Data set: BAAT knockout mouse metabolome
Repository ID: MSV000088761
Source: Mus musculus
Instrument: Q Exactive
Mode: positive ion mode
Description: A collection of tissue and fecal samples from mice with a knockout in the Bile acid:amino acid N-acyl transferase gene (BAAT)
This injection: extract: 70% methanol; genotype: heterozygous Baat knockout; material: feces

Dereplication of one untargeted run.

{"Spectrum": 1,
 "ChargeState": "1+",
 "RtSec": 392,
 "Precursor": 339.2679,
 "peak_list": [[339.266,100,"C24H35O+ precursor"],[321.258,58,"C24H33+ (loss of H2O)"],[241.194,6,"C18H25+ (loss of C6H10O)"],[185.132,7,"C14H17+"],[159.116,12,"C12H15+"],[145.101,14,"C11H13+"],[135.116,12,"C10H15+"],[133.101,8,"C10H13+"],[121.101,10,"C9H13+"],[119.086,13,"C9H11+"],[111.080,7,"C7H11O+"],[109.101,10,"C8H13+"],[107.085,19,"C8H11+"],[105.070,15,"C8H9+"],[95.085,20,"C7H11+"],[93.070,14,"C7H9+"],[83.085,6,"C6H11+"],[81.070,23,"C6H9+"],[79.054,7,"C6H7+"],[69.070,9,"C5H9+"],[67.054,9,"C5H7+"],[55.054,7,"C4H7+"]]}
-> Best ion formula, uncertain: C24H35O+.

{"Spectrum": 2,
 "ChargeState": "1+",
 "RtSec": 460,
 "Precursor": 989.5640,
 "peak_list": [[989.565,100,"C48H86NaO19+ precursor"],[676.908,3],[617.315,6],[559.340,3],[431.188,39,"C18H32NaO10+"],[395.241,3],[371.166,17,"C16H28NaO8+"],[269.135,15,"C12H22NaO5+"],[219.989,3],[209.116,4],[203.052,28,"C6H12NaO6+"],[199.868,2],[128.952,3],[109.101,5,"C8H13+"],[67.054,3,"C5H7+"]]}
-> C48H86NaO19+; most likely C48H86O19 as [M+Na]+. No structure assigned. This ion alone may not settle the call.

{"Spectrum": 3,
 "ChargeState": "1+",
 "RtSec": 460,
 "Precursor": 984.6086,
 "peak_list": [[355.247,7,"C20H35O5+"],[187.133,42,"C10H19O3+"],[169.122,25,"C10H17O2+"],[151.112,16,"C10H15O+"],[133.101,21,"C10H13+"],[127.112,67,"C8H15O+"],[123.117,8,"C9H15+"],[109.101,100,"C8H13+"],[107.085,14,"C8H11+"],[105.070,7,"C8H9+"],[91.054,4,"C7H7+"],[81.070,14,"C6H9+"],[67.054,29,"C5H7+"],[55.054,4,"C4H7+"]]}
-> C48H90NO19+; most likely C48H86O19 as [M+NH4]+. No structure assigned.
Candidates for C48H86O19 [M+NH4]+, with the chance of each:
Halymecin B, CCCCCC(O)CC(CC(=O)OC(CCCCC)CC(O)CC(=O)OC(CCCCC)CC(CC(=O)OC(CCCCC)CC(O)CC(=O)O)OC(C)=O)OC1OC(CO)C(O)C(O)C1O (0.17)
CCCCCC(CC(CC(=O)OC(CCCCC)CC(O)CC(=O)OC(CCCCC)CC(O)CC(=O)OC(CCCCC)CC(O)CC(=O)O)OC1OC(CO)C(O)C(O)C1O)OC(C)=O (in silico) (0.05)
not listed (0.78)

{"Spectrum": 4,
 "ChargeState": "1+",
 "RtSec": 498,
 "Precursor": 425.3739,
 "peak_list": [[407.364,29,"C25H47N2O2+ (loss of H2O)"],[165.091,5,"C10H13O2+"],[149.096,12,"C10H13O+"],[133.101,5,"C10H13+"],[121.101,5,"C9H13+"],[114.091,4,"C6H12NO+"],[109.101,6,"C8H13+"],[95.086,8,"C7H11+"],[81.070,7,"C6H9+"],[70.065,100,"C4H8N+"],[69.070,5,"C5H9+"],[57.070,4,"C4H9+"]]}
-> Best ion formula, uncertain: C25H49N2O3+.

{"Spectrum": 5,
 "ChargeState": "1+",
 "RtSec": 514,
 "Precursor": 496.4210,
 "peak_list": [[283.174,58,"C12H27O7+"],[177.112,15],[155.010,8],[133.086,46],[103.997,7],[98.984,13],[89.060,100],[71.086,9,"C5H11+"]]}
-> C26H58NO7+; most likely C26H54O7 as [M+NH4]+. No structure assigned.
Candidates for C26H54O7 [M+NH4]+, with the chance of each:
3,6,9,12,15,18-Hexaoxadotriacontan-1-ol, CCCCCCCCCCCCCCOCCOCCOCCOCCOCCOCCO (0.30)
CCCCCCCCCCCCC(C)OCCOCCOCCOCCOCCOCCO (in silico) (0.07)
not listed (0.63)

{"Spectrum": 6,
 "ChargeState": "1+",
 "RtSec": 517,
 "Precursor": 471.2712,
 "peak_list": [[435.256,9],[419.795,5],[390.968,4],[299.258,100,"C18H35O3+"],[155.010,11,"C3H8O5P+"],[109.101,7,"C8H13+"],[98.984,16,"H4O4P+"],[95.085,10,"C7H11+"],[89.060,7,"C4H9O2+"],[85.101,9,"C6H13+"],[83.085,4,"C6H11+"],[81.070,9,"C6H9+"],[71.086,16,"C5H11+"],[67.054,5,"C5H7+"],[57.070,19,"C4H9+"],[57.034,5,"C3H5O+"]]}
-> Lipid LPG 15:0 (C21H43O9P, [M+H]+); chains and positions are not fixed.
